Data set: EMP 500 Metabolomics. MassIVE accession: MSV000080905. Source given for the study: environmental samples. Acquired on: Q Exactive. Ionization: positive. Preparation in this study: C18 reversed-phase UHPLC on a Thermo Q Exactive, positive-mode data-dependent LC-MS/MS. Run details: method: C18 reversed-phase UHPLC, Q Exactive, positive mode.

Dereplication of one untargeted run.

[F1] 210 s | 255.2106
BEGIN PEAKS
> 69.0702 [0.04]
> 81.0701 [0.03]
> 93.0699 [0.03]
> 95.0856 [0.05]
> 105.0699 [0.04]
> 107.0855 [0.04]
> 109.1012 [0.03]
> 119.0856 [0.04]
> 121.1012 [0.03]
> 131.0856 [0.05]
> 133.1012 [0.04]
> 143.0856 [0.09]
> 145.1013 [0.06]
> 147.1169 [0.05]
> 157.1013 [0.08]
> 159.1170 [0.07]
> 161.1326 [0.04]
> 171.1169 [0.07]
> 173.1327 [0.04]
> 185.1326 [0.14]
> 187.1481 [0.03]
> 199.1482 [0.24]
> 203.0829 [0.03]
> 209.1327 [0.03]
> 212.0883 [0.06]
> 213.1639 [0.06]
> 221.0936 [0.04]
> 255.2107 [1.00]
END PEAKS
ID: Composition C19H27+; not identified further.

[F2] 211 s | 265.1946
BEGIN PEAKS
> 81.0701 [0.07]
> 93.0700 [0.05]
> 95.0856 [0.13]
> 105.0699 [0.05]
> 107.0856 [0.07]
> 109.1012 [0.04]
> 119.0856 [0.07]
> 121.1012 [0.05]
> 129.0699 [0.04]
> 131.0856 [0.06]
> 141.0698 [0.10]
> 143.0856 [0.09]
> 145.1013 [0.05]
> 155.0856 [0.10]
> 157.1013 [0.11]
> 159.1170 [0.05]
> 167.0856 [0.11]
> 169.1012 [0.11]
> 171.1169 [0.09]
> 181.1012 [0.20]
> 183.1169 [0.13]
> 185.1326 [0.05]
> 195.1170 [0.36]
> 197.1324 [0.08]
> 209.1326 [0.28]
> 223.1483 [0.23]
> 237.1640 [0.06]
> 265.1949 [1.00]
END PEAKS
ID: Composition C20H25+; not identified further.

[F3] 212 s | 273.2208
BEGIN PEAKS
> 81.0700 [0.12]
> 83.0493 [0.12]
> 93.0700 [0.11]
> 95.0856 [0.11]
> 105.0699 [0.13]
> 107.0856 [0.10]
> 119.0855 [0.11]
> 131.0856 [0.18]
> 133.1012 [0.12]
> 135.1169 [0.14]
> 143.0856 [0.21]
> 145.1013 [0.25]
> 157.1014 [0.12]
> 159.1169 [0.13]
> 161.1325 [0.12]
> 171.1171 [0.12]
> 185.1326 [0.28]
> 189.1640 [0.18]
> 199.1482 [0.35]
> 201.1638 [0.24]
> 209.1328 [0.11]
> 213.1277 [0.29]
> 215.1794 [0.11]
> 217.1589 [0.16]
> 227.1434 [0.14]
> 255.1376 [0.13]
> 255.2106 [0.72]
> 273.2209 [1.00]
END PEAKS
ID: Composition C19H29O+; not identified further.

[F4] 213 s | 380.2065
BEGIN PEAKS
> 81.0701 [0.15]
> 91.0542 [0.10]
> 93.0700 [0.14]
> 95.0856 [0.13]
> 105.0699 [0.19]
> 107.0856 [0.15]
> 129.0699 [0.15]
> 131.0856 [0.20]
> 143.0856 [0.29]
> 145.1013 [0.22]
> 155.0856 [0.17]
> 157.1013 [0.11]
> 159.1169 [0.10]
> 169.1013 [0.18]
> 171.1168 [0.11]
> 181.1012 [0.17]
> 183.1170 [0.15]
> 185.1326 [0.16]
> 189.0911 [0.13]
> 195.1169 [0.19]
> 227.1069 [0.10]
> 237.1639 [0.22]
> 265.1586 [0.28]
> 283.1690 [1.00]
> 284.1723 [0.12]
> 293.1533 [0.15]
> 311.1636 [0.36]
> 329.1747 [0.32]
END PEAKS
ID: C20H30NO6+; most likely C20H26O6 as [M+NH4]+. No structure assigned.

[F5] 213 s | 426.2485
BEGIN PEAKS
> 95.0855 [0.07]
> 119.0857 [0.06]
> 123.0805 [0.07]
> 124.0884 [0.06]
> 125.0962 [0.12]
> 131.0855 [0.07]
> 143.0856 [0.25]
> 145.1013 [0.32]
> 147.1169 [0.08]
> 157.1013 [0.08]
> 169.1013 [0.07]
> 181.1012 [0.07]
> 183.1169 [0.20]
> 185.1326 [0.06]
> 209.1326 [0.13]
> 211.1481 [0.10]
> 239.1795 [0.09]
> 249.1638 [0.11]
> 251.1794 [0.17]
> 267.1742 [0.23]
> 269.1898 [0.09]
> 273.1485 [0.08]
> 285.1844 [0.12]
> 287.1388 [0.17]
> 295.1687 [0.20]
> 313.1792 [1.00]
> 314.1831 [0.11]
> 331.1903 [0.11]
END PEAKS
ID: C22H36NO7+; most likely C22H32O7 as [M+NH4]+. No structure assigned.

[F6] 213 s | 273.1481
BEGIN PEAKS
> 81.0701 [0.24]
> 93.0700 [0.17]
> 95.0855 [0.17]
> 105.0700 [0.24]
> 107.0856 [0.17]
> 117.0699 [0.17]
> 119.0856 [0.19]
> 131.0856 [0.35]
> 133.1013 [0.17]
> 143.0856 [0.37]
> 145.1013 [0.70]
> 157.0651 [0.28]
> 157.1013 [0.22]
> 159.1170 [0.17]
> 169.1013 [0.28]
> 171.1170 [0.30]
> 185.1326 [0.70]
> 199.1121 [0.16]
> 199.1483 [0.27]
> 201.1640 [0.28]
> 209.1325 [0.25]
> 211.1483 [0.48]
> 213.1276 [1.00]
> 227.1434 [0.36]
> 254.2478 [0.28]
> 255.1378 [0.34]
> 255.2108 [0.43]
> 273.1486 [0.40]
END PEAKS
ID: Composition C17H21O3+; not identified further.

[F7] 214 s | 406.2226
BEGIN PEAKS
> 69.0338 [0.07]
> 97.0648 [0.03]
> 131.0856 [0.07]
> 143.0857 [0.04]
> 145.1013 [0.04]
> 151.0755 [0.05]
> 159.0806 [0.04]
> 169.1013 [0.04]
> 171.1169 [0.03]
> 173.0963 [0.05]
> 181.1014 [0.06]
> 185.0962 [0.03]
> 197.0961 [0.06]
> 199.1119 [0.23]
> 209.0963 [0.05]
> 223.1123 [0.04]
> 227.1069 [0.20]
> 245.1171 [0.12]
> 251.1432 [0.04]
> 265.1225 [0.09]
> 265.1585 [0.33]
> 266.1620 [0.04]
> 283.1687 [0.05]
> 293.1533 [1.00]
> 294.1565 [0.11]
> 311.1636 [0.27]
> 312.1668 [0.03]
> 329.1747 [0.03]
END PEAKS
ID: C22H32NO6+; most likely C22H28O6 as [M+NH4]+. No structure assigned.

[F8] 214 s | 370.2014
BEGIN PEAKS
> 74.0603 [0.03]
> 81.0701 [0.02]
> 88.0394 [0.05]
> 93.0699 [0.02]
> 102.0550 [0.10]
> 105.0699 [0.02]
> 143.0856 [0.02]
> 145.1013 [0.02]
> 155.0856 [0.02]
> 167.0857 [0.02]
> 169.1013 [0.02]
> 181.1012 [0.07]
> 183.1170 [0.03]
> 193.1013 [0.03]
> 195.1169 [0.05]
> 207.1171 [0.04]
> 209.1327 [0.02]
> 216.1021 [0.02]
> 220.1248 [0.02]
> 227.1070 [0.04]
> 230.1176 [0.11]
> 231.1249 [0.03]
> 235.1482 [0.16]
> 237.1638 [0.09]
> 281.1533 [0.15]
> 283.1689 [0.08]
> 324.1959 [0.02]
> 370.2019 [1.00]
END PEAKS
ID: Best ion formula, uncertain: C22H28NO4+.

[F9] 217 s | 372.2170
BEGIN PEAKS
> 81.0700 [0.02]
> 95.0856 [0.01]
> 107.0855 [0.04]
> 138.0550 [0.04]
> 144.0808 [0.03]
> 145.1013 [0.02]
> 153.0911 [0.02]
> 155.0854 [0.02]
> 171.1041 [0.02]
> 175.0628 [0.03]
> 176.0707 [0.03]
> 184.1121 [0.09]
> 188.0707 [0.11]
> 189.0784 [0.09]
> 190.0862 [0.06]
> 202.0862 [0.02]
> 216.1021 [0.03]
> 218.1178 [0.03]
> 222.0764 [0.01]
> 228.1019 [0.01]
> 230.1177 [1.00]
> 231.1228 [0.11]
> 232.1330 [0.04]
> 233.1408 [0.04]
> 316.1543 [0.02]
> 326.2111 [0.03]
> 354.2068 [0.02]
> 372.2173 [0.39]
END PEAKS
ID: Composition C22H30NO4+; not identified further.

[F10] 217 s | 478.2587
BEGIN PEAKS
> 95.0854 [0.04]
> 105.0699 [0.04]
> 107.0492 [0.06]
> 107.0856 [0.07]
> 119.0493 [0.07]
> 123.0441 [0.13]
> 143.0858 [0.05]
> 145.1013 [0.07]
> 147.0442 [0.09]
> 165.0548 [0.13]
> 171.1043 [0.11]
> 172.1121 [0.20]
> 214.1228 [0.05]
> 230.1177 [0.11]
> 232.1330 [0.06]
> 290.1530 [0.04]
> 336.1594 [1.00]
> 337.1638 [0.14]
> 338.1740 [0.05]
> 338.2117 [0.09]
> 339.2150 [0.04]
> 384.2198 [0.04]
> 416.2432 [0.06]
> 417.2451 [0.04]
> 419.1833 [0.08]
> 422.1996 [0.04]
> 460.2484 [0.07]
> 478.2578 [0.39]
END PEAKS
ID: Composition C29H36NO5+; not identified further.

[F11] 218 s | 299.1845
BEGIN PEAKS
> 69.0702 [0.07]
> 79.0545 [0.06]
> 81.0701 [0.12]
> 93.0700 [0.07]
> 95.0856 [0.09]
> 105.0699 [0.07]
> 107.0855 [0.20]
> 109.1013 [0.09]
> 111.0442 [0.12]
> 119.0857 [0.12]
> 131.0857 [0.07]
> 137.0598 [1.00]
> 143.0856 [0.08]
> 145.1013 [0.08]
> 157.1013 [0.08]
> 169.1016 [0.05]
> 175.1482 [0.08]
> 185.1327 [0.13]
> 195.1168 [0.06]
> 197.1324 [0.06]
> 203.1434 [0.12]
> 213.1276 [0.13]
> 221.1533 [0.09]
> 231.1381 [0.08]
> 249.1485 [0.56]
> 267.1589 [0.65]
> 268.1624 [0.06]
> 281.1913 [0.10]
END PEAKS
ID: C16H27O5+; most likely C16H26O5 as [M+H]+. No structure assigned.
Chance of each structure for C16H26O5 [M+H]+: 9-(2-methoxy-3,4-dimethyl-5-oxofuran-2-yl)nonanoic acid, COC1(CCCCCCCCC(=O)O)OC(=O)C(C)=C1C (in silico) 13%; not listed 87%

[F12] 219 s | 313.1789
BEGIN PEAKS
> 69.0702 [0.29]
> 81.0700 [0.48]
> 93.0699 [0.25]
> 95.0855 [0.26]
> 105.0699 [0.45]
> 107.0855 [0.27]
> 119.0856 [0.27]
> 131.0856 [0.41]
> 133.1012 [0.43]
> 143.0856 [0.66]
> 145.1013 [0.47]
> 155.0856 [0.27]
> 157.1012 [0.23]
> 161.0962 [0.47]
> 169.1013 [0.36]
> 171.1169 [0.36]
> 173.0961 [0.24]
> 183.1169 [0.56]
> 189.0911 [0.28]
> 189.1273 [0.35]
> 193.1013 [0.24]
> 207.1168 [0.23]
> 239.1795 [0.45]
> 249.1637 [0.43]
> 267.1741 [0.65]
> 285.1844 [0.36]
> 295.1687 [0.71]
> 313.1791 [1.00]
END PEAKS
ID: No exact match. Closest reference: 7-hydroxy-1,4a-dimethyl-9-oxo-7-propan-2-yl-2,3,4,4b,5,6,10,10a-octahydrophenanthrene-1-carboxylic acid, CC(C)C1(O)C=C2C(=O)CC3C(C)(C(=O)O)CCCC3(C)C2CC1 ([M+H-H2O]+ 317.2111), shifted by -4.0313 (-H4). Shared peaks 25, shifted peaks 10. Ion formula C20H25O3+. The scaffold is a hypothesis.

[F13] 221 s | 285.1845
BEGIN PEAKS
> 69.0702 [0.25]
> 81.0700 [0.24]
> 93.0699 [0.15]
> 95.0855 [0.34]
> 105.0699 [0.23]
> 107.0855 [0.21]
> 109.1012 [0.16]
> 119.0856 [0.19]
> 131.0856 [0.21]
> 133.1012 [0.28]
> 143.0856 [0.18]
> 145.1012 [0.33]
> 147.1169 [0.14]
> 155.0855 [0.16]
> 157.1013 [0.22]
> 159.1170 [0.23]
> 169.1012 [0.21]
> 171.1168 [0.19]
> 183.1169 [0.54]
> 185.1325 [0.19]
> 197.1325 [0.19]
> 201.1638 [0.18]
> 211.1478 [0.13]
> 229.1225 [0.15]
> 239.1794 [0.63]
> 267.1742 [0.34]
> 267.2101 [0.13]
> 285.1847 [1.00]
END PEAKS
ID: Composition C19H25O2+; not identified further. Co-elutes with F12, which gives this ion as a fragment: possibly formed in the source.

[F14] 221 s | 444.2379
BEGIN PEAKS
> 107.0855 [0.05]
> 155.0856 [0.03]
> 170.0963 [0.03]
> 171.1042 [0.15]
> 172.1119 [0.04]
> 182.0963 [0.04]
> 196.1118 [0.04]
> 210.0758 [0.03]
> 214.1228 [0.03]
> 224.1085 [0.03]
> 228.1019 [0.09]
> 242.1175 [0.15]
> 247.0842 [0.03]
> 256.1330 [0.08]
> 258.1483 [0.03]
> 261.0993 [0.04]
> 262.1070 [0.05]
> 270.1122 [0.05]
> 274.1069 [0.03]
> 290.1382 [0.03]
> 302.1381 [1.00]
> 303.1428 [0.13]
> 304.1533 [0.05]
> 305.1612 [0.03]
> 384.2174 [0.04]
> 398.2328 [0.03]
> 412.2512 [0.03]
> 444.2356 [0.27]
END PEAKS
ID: Composition C25H34NO6+; not identified further.

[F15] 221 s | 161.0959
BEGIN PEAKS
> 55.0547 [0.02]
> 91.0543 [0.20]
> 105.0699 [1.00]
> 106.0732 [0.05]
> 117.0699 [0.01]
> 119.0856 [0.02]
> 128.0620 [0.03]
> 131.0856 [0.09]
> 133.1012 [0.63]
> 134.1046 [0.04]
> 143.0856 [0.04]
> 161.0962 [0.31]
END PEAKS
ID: Composition C11H13O+; not identified further.

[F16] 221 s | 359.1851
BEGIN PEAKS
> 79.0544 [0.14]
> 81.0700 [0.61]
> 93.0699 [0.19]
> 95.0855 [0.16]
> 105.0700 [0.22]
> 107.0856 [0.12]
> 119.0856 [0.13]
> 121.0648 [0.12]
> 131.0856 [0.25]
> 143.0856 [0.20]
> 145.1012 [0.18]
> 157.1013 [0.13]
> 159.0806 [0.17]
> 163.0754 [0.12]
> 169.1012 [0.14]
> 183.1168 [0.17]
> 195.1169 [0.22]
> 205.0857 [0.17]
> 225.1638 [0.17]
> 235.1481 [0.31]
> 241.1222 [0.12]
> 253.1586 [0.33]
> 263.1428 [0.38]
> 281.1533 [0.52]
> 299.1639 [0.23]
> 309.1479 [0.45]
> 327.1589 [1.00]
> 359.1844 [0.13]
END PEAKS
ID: Composition C21H27O5+; not identified further.

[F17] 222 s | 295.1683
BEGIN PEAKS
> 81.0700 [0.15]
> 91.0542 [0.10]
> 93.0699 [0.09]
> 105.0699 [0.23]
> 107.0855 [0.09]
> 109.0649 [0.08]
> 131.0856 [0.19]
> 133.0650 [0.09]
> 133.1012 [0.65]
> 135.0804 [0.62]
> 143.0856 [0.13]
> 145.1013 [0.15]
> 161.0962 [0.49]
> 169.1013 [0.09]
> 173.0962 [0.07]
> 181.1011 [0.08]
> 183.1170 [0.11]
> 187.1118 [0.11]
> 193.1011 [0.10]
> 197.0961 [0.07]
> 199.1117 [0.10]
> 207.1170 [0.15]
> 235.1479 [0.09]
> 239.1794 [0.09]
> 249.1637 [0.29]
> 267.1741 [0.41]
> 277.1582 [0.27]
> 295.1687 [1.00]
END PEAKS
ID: Composition C20H23O2+; not identified further.

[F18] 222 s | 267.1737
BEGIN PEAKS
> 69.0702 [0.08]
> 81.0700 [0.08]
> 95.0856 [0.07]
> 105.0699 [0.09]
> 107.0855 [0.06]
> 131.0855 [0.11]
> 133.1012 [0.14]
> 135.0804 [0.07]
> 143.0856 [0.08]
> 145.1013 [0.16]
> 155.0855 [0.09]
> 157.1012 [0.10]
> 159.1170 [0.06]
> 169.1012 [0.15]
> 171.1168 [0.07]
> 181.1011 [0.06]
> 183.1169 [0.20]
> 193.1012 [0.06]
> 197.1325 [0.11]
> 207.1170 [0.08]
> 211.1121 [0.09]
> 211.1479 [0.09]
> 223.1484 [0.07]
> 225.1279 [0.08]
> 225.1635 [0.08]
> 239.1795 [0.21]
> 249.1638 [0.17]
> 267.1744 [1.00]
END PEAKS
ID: Composition C19H23O+; not identified further.

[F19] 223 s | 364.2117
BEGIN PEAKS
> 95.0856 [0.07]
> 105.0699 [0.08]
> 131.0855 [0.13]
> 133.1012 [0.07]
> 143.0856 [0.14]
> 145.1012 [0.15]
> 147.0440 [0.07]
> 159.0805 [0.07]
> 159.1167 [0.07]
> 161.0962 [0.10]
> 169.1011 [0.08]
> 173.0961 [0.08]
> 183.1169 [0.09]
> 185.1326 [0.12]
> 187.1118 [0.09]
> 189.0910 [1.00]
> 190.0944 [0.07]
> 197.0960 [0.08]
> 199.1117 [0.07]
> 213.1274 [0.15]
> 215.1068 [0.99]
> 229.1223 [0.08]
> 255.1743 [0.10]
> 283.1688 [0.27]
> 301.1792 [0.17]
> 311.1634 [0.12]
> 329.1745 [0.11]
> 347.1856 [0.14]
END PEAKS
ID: C20H30NO5+; most likely C20H26O5 as [M+NH4]+. No structure assigned.

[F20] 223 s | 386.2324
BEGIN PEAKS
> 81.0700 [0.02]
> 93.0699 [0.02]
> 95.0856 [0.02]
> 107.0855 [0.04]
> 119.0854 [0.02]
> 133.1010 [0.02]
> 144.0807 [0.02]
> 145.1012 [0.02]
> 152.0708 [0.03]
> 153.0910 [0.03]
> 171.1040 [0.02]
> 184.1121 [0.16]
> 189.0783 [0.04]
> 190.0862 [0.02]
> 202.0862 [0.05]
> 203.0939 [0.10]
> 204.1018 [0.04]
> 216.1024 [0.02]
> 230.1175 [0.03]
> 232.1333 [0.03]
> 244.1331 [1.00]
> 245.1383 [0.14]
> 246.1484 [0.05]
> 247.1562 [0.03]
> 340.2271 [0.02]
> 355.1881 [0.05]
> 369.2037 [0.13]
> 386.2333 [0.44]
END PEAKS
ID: Composition C23H32NO4+; not identified further.

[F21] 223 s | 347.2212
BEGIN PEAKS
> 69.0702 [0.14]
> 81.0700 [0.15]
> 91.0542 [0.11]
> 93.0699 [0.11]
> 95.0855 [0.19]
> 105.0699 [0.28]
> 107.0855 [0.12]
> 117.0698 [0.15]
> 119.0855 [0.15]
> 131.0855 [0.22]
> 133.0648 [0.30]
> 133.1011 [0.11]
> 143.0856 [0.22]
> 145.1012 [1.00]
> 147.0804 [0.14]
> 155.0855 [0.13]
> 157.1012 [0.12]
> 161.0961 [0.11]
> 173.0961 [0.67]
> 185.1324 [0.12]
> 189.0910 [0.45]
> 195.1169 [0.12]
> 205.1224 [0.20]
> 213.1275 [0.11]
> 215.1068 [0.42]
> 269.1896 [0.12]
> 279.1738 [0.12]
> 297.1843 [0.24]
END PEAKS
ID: Composition C21H31O4+; not identified further.

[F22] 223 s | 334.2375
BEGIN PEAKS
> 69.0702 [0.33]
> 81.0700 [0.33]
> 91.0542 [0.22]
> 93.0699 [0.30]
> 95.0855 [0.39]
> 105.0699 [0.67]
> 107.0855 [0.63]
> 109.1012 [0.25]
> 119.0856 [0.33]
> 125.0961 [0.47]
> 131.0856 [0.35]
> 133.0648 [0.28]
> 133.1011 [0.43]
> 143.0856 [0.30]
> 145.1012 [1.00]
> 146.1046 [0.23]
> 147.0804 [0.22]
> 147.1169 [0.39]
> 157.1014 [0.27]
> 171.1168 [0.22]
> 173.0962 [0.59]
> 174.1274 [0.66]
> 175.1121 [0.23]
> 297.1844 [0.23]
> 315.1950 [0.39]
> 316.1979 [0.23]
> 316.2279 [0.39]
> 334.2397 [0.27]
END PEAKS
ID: Composition C20H32NO3+; not identified further.
